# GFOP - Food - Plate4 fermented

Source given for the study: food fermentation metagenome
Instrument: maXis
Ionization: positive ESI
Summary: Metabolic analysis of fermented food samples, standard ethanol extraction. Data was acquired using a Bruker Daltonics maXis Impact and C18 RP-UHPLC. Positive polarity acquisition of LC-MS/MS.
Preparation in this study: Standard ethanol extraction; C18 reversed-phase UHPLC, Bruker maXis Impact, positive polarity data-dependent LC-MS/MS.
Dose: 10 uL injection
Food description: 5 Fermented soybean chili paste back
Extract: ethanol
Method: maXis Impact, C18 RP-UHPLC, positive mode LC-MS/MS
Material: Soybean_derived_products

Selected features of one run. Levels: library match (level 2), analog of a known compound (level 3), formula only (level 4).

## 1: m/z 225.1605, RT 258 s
strong (>30%): 165.1028 [C9H13N2O+ (C3H8O lost)] 207.1500 [C12H19N2O+ (H2O lost)] 164.0951 [C9H12N2O+•] 153.0667 [C7H9N2O2+ (C5H12 lost)]
medium (5-30%): 225.1601 [C12H21N2O2+ precursor] 177.1033 [C10H13N2O+ (C2H8O lost)] 137.1080 [C8H13N2+ (C4H8O2 lost)] 149.0720 166.1055 96.0814 [C6H10N+] 150.0795 208.1527 120.0815 [C8H10N+] 151.0871 [C8H11N2O+ (C4H10O lost)]
Interpretation: C12H21N2O2+; most likely C12H20N2O2 as [M+H]+. No structure assigned. Estimated probability 0.97.
Ranked candidates for C12H20N2O2 [M+H]+: 6-(2-hydroxybutan-2-yl)-3-(2-methylpropyl)-1H-pyrazin-2-one, CCC(C)(O)c1cnc(CC(C)C)c(=O)[nH]1: 24% | Neoaspergillic acid, CC(C)Cc1ncc(CC(C)C)[n+]([O-])c1O: 5% | Aspergillic acid, CCC(C)c1cnc(CC(C)C)c(=O)n1O: 4% | something else: 67%

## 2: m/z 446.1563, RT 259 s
strong (>30%): 309.0875 [C17H13N2O4+] 327.0985 [C17H15N2O5+]
medium (5-30%): 310.0904 291.0770 428.1458 [C21H22N3O7+ (H2O lost)] 299.1031 [C16H15N2O4+] 281.0930 [C16H13N2O3+] 255.0777 [C14H11N2O3+] 410.1342 328.1011 446.1559 [C21H24N3O8+ precursor] 227.0816 [C13H11N2O2+] 263.0809 292.0803
Interpretation: C21H24N3O8+; most likely C21H23N3O8 as [M+H]+. No structure assigned. Likely class: Harmala alkaloids. Estimated probability 0.97.
Ranked candidates for C21H23N3O8 [M+H]+: CC(O)C(NC(=O)c1cc2c([nH]c3ccccc32)c(C(=O)CC(O)C(O)CO)n1)C(=O)O (in silico): 12% | something else: 88%

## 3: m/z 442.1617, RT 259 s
strong (>30%): 309.0879 [C17H13N2O4+] 327.0986 [C17H15N2O5+] 291.0775 [C17H11N2O3+]
medium (5-30%): 299.1039 [C16H15N2O4+] 281.0934 [C16H13N2O3+] 310.0911 428.1442 255.0774 [C14H11N2O3+] 263.0830 [C16H11N2O2+] 227.0823 [C13H11N2O2+] 279.0766 [C16H11N2O3+] 424.1513 [C22H22N3O6+ (H2O lost)] 442.1628 [C22H24N3O7+ precursor] 251.0820 [C15H11N2O2+]
Interpretation: C22H24N3O7+; most likely C22H23N3O7 as [M+H]+. No structure assigned. Estimated probability 0.99.
Ranked candidates for C22H23N3O7 [M+H]+: O=C(CC(O)C(O)CO)c1nc(C(=O)N2CCCC2C(=O)O)cc2c1[nH]c1ccccc12 (in silico): 17% | something else: 83%

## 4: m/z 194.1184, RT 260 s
strong (>30%): 138.0552 [C7H8NO2+ (C4H8 lost)] 148.1126 [C10H14N+ (CH2O2 lost)]
medium (5-30%): 194.1182 [C11H16NO2+ precursor] 94.0660 [C6H8N+] 110.0603 [C6H8NO+ (C5H8O lost)] 92.0497 [C6H6N+] 133.0906 134.0968 [C9H12N+ (C2H4O2 lost)] 139.0609
weak (<5%): 82.0666 120.0428
Interpretation: Composition C11H16NO2+; not identified further. Estimated probability 1.00.

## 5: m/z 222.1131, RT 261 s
strong (>30%): 138.0553 [C7H8NO2+ (C5H8O lost)] 110.0611 [C6H8NO+] 148.1130 [C10H14N+ (C2H2O3 lost)] 94.0660 [C6H8N+] 82.0661 [C5H8N+]
medium (5-30%): 194.1177 [C11H16NO2+ (CO lost)] 133.0891 [C9H11N+•] 132.0815 [C9H10N+ (C3H6O3 lost)] 134.0957 92.0499 [C6H6N+] 95.0495 [C6H7O+] 113.0605 [C6H9O2+] 108.0452 [C6H6NO+] 139.0574
Interpretation: C12H16NO3+; most likely C12H15NO3 as [M+H]+. No structure assigned. Estimated probability 0.95.

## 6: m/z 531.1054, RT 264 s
strong (>30%): 277.0475 [C15H10NaO4+]
medium (5-30%): 274.0393 278.0508 283.0445 255.0650 329.0359
Interpretation: Composition C30H20NaO8+; not identified further. Estimated probability 0.99.

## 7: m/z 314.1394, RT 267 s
strong (>30%): 145.0288 [C9H5O2+] 177.0547 [C10H9O3+ feruloyl acylium] 121.0653 [C8H9O+]
medium (5-30%): 149.0614 117.0332 [C8H5O+] 178.0571 146.0342 105.0446 91.0543 [C7H7+ benzyl/tropylium] 103.0534 240.1032 181.0477 152.0709 93.0704 [C7H9+]
Interpretation: Level 2: feruloyltyramine | C18H19NO4 | [M+H]+ | COc1cc(C=CC(=O)NCCc2ccc(O)cc2)ccc1O Regioisomers cannot be ruled out by MS2.

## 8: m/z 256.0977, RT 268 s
strong (>30%): 182.0970 [C13H12N+ (C2H2O3 lost)] 165.0702 [C13H9+ (C2H5NO3 lost)] 210.0920 [C14H12NO+ (CH2O2 lost)]
medium (5-30%): 180.0815 [C13H10N+ (C2H4O3 lost)] 167.0740 [C12H9N+•] 228.1027 [C14H14NO2+ (CO lost)] 115.0549 [C9H7+] 183.0999 181.0875 168.0796
weak (<5%): 155.0858 [C12H11+] 166.0751 199.0766 [C13H11O2+ (C2H3NO lost)]
Interpretation: C15H14NO3+; most likely C15H13NO3 as [M+H]+. No structure assigned. Estimated probability 0.98.
Ranked candidates for C15H13NO3 [M+H]+: O=Cc1ccc2n1C(Cc1ccccc1)C(=O)OC2: 41% | O=C(O)Cc1cc2c([nH]1)C(=O)c1ccccc1CC2: 4% | something else: 55%

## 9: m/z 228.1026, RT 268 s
strong (>30%): 182.0975 [C13H12N+ (CH2O2 lost)] 180.0814 [C13H10N+ (CH4O2 lost)] 165.0703 [C13H9+ (CH5NO2 lost)]
medium (5-30%): 167.0736 [C12H9N+•] 228.1026 [C14H14NO2+ precursor] 115.0547 [C9H7+] 181.0883 183.1007 168.0799 166.0752
weak (<5%): 155.0854 [C12H11+ (C2H3NO2 lost)] 117.0713 [C9H9+]
Interpretation: C14H14NO2+; most likely C14H13NO2 as [M+H]+. No structure assigned. Estimated probability 0.99.

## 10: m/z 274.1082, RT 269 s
strong (>30%): 182.0973 [C13H12N+ (C2H4O4 lost)] 165.0701 [C13H9+] 210.0923 [C14H12NO+ (CH2O2 + H2O lost)]
medium (5-30%): 180.0816 [C13H10N+ (C2H6O4 lost)] 167.0739 [C12H9N+•] 228.1023 [C14H14NO2+ (CH2O2 lost)] 115.0548 [C9H7+] 183.1004 181.0870 168.0778
weak (<5%): 166.0728 155.0857 [C12H11+]
Interpretation: C15H16NO4+; most likely C15H15NO4 as [M+H]+. No structure assigned. Estimated probability 0.98.

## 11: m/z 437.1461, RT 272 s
strong (>30%): 263.0821 [C16H11N2O2+] 281.0925 [C16H13N2O3+] 309.0878 [C17H13N2O4+]
medium (5-30%): 264.0854 291.0775 [C17H11N2O3+] 282.0954 419.1353 [C22H19N4O5+ (H2O lost)] 310.0916 437.1454 [C22H21N4O6+ precursor]
weak (<5%): 247.0863 308.1038 [C17H14N3O3+]
Interpretation: C22H21N4O6+; most likely C22H20N4O6 as [M+H]+. No structure assigned. Estimated probability 0.98.
Ranked candidates for C22H20N4O6 [M+H]+: NC(=O)CCC(NC(=O)c1cc2c([nH]c3ccccc32)c(-c2ccc(CO)o2)n1)C(=O)O (in silico): 22% | something else: 78%

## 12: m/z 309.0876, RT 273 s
strong (>30%): 263.0821 [C16H11N2O2+ (CH2O2 lost)]
medium (5-30%): 206.0843 [C14H10N2+•] 264.0853 281.0926 [C16H13N2O3+ (CO lost)] 235.0868 [C15H11N2O+ (C2H2O3 lost)] 207.0909 309.0874 [C17H13N2O4+ precursor]
weak (<5%): 205.0769 [C14H9N2+]
Interpretation: Composition C17H13N2O4+; not identified further. Estimated probability 1.00.

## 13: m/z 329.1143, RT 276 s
strong (>30%): 293.0930 [C17H13N2O3+ (2 H2O lost)] 265.0975 [C16H13N2O2+ (CH2O2 + H2O lost)] 311.1013 251.0818 [C15H11N2O2+ (C2H6O3 lost)] 219.0923 [C15H11N2+] 283.1087 [C16H15N2O3+ (CH2O2 lost)]
medium (5-30%): 275.0847 237.1019 247.0877 [C16H11N2O+ (CH6O4 lost)] 211.0518 [C12H7N2O2+] 221.0718 [C14H9N2O+] 294.0963 213.0662 [C12H9N2O2+] 229.0618 [C12H9N2O3+]
Interpretation: C17H17N2O5+; most likely C17H16N2O5 as [M+H]+. No structure assigned. Estimated probability 0.99.
Ranked candidates for C17H16N2O5 [M+H]+: O=C(O)c1cc2c([nH]c3ccccc32)c(C(=O)CCC(O)CO)n1 (in silico): 17% | something else: 83%

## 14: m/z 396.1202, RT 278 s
strong (>30%): 263.0822 [C16H11N2O2+]
medium (5-30%): 281.0927 [C16H13N2O3+] 264.0855 309.0878 [C17H13N2O4+ (C3H5NO2 lost)] 291.0763
weak (<5%): 206.0850 235.0881 [C15H11N2O+]
Interpretation: C20H18N3O6+; most likely C20H17N3O6 as [M+H]+. No structure assigned. Estimated probability 0.91.
Ranked candidates for C20H17N3O6 [M+H]+: O=C(NC(CO)C(=O)O)c1cc2c([nH]c3ccccc32)c(-c2ccc(CO)o2)n1 (in silico): 20% | something else: 80%

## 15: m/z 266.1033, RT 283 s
strong (>30%): 146.0601 [C9H8NO+] 192.0666 [C10H10NO3+ (C3H6O2 lost)] 118.0658 [C8H8N+] 148.0761 [C9H10NO+] 108.0460 147.0676 [C9H9NO+•]
medium (5-30%): 164.0723 [C9H10NO2+] 120.0811 [C8H10N+] 132.0462 134.0612 [C8H8NO+] 80.0495 [C5H6N+] 174.0544 136.0762 [C8H10NO+] 133.0519 [C8H7NO+•]
Interpretation: C13H16NO5+; most likely C13H15NO5 as [M+H]+. No structure assigned. Estimated probability 0.91.

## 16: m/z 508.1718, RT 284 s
strong (>30%): 309.0885 [C17H13N2O4+]
medium (5-30%): 490.1600 291.0795 327.0970 [C14H17NO8+•] 299.1036 [C16H15N2O4+] 281.0951 [C19H11N3+•] 508.1732 [C26H26N3O8+ precursor] 310.0911 227.0811 444.1521 491.1618 462.1692 [C25H24N3O6+ (CH2O2 lost)] 311.0895 [C13H15N2O7+] 279.0782 [C16H11N2O3+]
Interpretation: C26H26N3O8+; most likely C26H25N3O8 as [M+H]+. No structure assigned. Estimated probability 0.96.

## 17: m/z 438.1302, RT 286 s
strong (>30%): 263.0821 [C16H11N2O2+]
medium (5-30%): 281.0930 [C16H13N2O3+] 309.0876 [C17H13N2O4+] 264.0860 291.0777 [C17H11N2O3+] 282.0972 438.1300 [C22H20N3O7+ precursor]
Interpretation: C22H20N3O7+; most likely C22H19N3O7 as [M+H]+. No structure assigned. Likely class: Carboxylic acids and derivatives. Estimated probability 0.95.
Ranked candidates for C22H19N3O7 [M+H]+: O=C(O)CCC(NC(=O)c1cc2c([nH]c3ccccc32)c(-c2ccc(CO)o2)n1)C(=O)O (in silico): 21% | something else: 79%

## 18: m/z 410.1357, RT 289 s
strong (>30%): 263.0822 [C16H11N2O2+]
medium (5-30%): 281.0928 [C16H13N2O3+] 309.0876 [C17H13N2O4+] 264.0856 291.0768 [C17H11N2O3+] 206.0847 282.0966
weak (<5%): 392.1255 [C21H18N3O5+ (H2O lost)] 410.1355 [C21H20N3O6+ precursor] 310.0905
Interpretation: C21H20N3O6+; most likely C21H19N3O6 as [M+H]+. No structure assigned. Estimated probability 0.95.
Ranked candidates for C21H19N3O6 [M+H]+: CC(O)C(NC(=O)c1cc2c([nH]c3ccccc32)c(-c2ccc(CO)o2)n1)C(=O)O (in silico): 16% | something else: 84%

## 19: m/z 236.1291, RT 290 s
strong (>30%): 148.1125 [C10H14N+ (C3H4O3 lost)] 152.0718 [C8H10NO2+ (C5H8O lost)] 110.0596 [C6H8NO+] 133.0895 [C9H11N+•] 99.0824
medium (5-30%): 82.0675 132.0818 [C9H10N+] 121.0526 [C7H7NO+•] 127.0760 [C7H11O2+] 180.0672 [C9H10NO3+ (C4H8 lost)] 161.0978 120.0443 [C7H6NO+] 134.0977 [C9H12N+] 95.0501 [C6H7O+]
Interpretation: C13H18NO3+; most likely C13H17NO3 as [M+H]+. No structure assigned. Estimated probability 0.92.

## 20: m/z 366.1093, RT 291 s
strong (>30%): 263.0822 [C16H11N2O2+]
medium (5-30%): 281.0934 [C16H13N2O3+ (C3H3NO2 lost)] 264.0849 309.0876 [C17H13N2O4+ (C2H3NO lost)] 206.0843
weak (<5%): 235.0872 [C15H11N2O+]
Interpretation: C19H16N3O5+; most likely C19H15N3O5 as [M+H]+. No structure assigned. Estimated probability 0.95.
Ranked candidates for C19H15N3O5 [M+H]+: O=C(O)CNC(=O)c1cc2c([nH]c3ccccc32)c(-c2ccc(CO)o2)n1 (in silico): 18% | something else: 82%

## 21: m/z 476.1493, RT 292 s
strong (>30%): 309.0880 [C17H13N2O4+] 327.0986 [C17H15N2O5+]
medium (5-30%): 458.1389 [C22H24N3O6S+ (H2O lost)] 291.0780 [C17H11N2O3+] 299.1038 [C16H15N2O4+] 310.0912 281.0922 [C16H13N2O3+] 476.1492 [C22H26N3O7S+ precursor] 255.0779 [C14H11N2O3+] 459.1415 328.1013 227.0828 [C13H11N2O2+] 263.0827 [C16H11N2O2+] 237.0674 [C14H9N2O2+]
Interpretation: C22H26N3O7S+; most likely C22H25N3O7S as [M+H]+. No structure assigned. Estimated probability 0.99.

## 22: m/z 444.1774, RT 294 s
strong (>30%): 309.0876 [C17H13N2O4+]
medium (5-30%): 291.0774 327.0988 [C17H15N2O5+] 299.1046 [C16H15N2O4+] 281.0917 [C13H15NO6+•] 426.1662 [C22H24N3O6+ (H2O lost)] 310.0898 227.0817 [C13H11N2O2+] 255.0762 263.0822 [C16H11N2O2+] 380.1617 [C21H22N3O4+ (CH2O2 + H2O lost)] 444.1760 [C22H26N3O7+ precursor] 398.1703 237.0679 [C14H9N2O2+]
Interpretation: C22H26N3O7+; most likely C22H25N3O7 as [M+H]+. No structure assigned. Estimated probability 0.95.

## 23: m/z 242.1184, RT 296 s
strong (>30%): 182.0970 [C13H12N+ (C2H4O2 lost)] 180.0817 [C13H10N+ (C2H6O2 lost)] 165.0709 [C13H9+ (C2H7NO2 lost)]
medium (5-30%): 167.0745 [C12H9N+•] 181.0870 183.0996 115.0550 [C9H7+] 242.1179 [C15H16NO2+ precursor] 155.0870 [C12H11+ (C3H5NO2 lost)]
Interpretation: C15H16NO2+; most likely C15H15NO2 as [M+H]+. No structure assigned. Estimated probability 0.94.

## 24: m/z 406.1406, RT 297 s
strong (>30%): 263.0824 [C16H11N2O2+] 281.0930 [C16H13N2O3+]
medium (5-30%): 309.0880 [C17H13N2O4+ (C5H7NO lost)] 264.0856 291.0770 [C17H11N2O3+] 406.1402 [C22H20N3O5+ precursor] 282.0965
weak (<5%): 310.0910 206.0851
Interpretation: C22H20N3O5+; most likely C22H19N3O5 as [M+H]+. No structure assigned. Estimated probability 0.98.
Ranked candidates for C22H19N3O5 [M+H]+: O=C(O)C1CCCN1C(=O)c1cc2c([nH]c3ccccc32)c(-c2ccc(CO)o2)n1 (in silico): 21% | something else: 79%

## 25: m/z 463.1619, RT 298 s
strong (>30%): 320.1037 [C18H14N3O3+] 309.0880 [C17H13N2O4+] 263.0825 [C16H11N2O2+] 281.0933 [C16H13N2O3+]
medium (5-30%): 291.0775 [C17H11N2O3+] 321.1071 310.0912 348.0979 [C19H14N3O4+] 264.0855 282.0956
weak (<5%): 292.0824
Interpretation: C24H23N4O6+; most likely C24H22N4O6 as [M+H]+. No structure assigned. Estimated probability 0.92.
Ranked candidates for C24H22N4O6 [M+H]+: O=C(NCC(=O)N1CCCC1C(=O)O)c1cc2c([nH]c3ccccc32)c(-c2ccc(CO)o2)n1 (in silico): 20% | something else: 80%

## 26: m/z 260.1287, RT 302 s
strong (>30%): 95.0500 [C6H7O+]
medium (5-30%): 67.0558 120.0811 [C8H10N+] 149.0150
weak (<5%): 96.0530
Interpretation: C15H18NO3+; most likely C15H17NO3 as [M+H]+. No structure assigned. Estimated probability 0.93.
Ranked candidates for C15H17NO3 [M+H]+: 2-[[(2E,4E)-hexa-2,4-dienoyl]amino]-3-phenylpropanoic acid, CC=CC=CC(=O)NC(Cc1ccccc1)C(=O)O: 31% | 2-[(5-methylfuran-2-yl)methylamino]-3-phenylpropanoic acid, Cc1ccc(CNC(Cc2ccccc2)C(=O)O)o1: 6% | something else: 63%

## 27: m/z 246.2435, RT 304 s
strong (>30%): 246.2437 [C14H32NO2+ precursor]
medium (5-30%): 228.2324 [C14H30NO+ (H2O lost)] 88.0773 106.0876 [C4H12NO2+]
weak (<5%): 202.2150 144.0916
Interpretation: C14H32NO2+; most likely C14H31NO2 as [M+H]+. No structure assigned. Estimated probability 0.94.
Ranked candidates: 2-[decyl(2-hydroxyethyl)amino]ethanol, CCCCCCCCCCN(CCO)CCO as [M+H]+: 47% | Myristic acid, CCCCCCCCCCCCCC(=O)O as [M+NH4]+: 8% | something else: 45%

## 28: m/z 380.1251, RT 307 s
strong (>30%): 263.0821 [C16H11N2O2+]
medium (5-30%): 281.0921 [C16H13N2O3+ (C4H5NO2 lost)] 264.0859 309.0873 [C17H13N2O4+ (C3H5NO lost)] 206.0839 291.0770 [C17H11N2O3+ (C3H7NO2 lost)]
weak (<5%): 235.0878 [C15H11N2O+]
Interpretation: C20H18N3O5+; most likely C20H17N3O5 as [M+H]+. No structure assigned. Estimated probability 0.95.
Ranked candidates for C20H17N3O5 [M+H]+: CC(NC(=O)c1cc2c([nH]c3ccccc32)c(-c2ccc(CO)o2)n1)C(=O)O (in silico): 20% | something else: 80%

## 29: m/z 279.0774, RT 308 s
strong (>30%): 205.0766 [C14H9N2+ (C2H2O3 lost)] 233.0709 [C15H9N2O+ (CH2O2 lost)]
medium (5-30%): 251.0818 [C15H11N2O2+ (CO lost)] 206.0795 234.0740 279.0766 [C16H11N2O3+ precursor]
Interpretation: C16H11N2O3+; most likely C16H10N2O3 as [M+H]+. No structure assigned. Estimated probability 0.99.
Ranked candidates for C16H10N2O3 [M+H]+: 1-(furan-3-yl)-9H-pyrido[3,4-b]indole-3-carboxylic acid, O=C(O)c1cc2c([nH]c3ccccc32)c(-c2ccoc2)n1: 17% | Dehydroxymethylflazine, O=C(O)c1cc2c([nH]c3ccccc32)c(-c2ccco2)n1: 15% | something else: 68%

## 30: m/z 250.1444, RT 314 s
strong (>30%): 148.1136 [C10H14N+] 138.0557 [C7H8NO2+] 110.0611 [C6H8NO+] 82.0660 [C5H8N+]
medium (5-30%): 94.0661 [C6H8N+] 166.0875 [C9H12NO2+ (C5H8O lost)] 113.0600 [C6H9O2+] 95.0503 [C6H7O+] 133.0876 194.1182 [C11H16NO2+ (C3H4O lost)] 132.0812 [C9H10N+] 176.1084 [C11H14NO+ (C3H6O2 lost)] 134.0965 [C9H12N+] 166.0495
Interpretation: Composition C14H20NO3+; not identified further. Estimated probability 0.98.

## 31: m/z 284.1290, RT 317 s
strong (>30%): 182.0972 [C13H12N+] 210.0922 [C14H12NO+ (C3H6O2 lost)]
medium (5-30%): 165.0707 [C13H9+] 180.0821 [C13H10N+] 167.0740 [C12H9N+•] 183.1005 256.1332 [C16H18NO2+ (CO lost)] 181.0882 115.0550 [C9H7+] 211.0952
Interpretation: C17H18NO3+; most likely C17H17NO3 as [M+H]+. No structure assigned. Estimated probability 0.97.

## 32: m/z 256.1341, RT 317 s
strong (>30%): 182.0971 [C13H12N+ (C3H6O2 lost)]
medium (5-30%): 165.0709 [C13H9+ (C3H9NO2 lost)] 180.0817 [C13H10N+ (C3H8O2 lost)] 167.0740 [C12H9N+•] 181.0879 183.1000 256.1327 [C16H18NO2+ precursor]
weak (<5%): 115.0546 [C9H7+] 155.0871 [C12H11+] 228.1020 [C14H14NO2+ (C2H4 lost)]
Interpretation: C16H18NO2+; most likely C16H17NO2 as [M+H]+. No structure assigned. Estimated probability 0.93.

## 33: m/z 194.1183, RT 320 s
strong (>30%): 134.0604 [C8H8NO+ (C3H8O lost)] 133.0528 [C8H7NO+•] 146.0602 [C9H8NO+ (C2H8O lost)] 147.0685 [C9H9NO+•] 160.0772 [C10H10NO+ (CH6O lost)]
medium (5-30%): 176.1080 [C11H14NO+ (H2O lost)] 108.0454 [C6H6NO+ (C5H10O lost)] 161.0843 [C10H11NO+•] 194.1190 [C11H16NO2+ precursor] 120.0450 [C7H6NO+ (C4H10O lost)] 138.0554 [C7H8NO2+ (C4H8 lost)] 122.0612 [C7H8NO+ (C4H8O lost)] 148.0755 [C9H10NO+ (C2H6O lost)] 95.0375 [C5H5NO+•]
Interpretation: C11H16NO2+; most likely C11H15NO2 as [M+H]+. No structure assigned. Estimated probability 0.99.
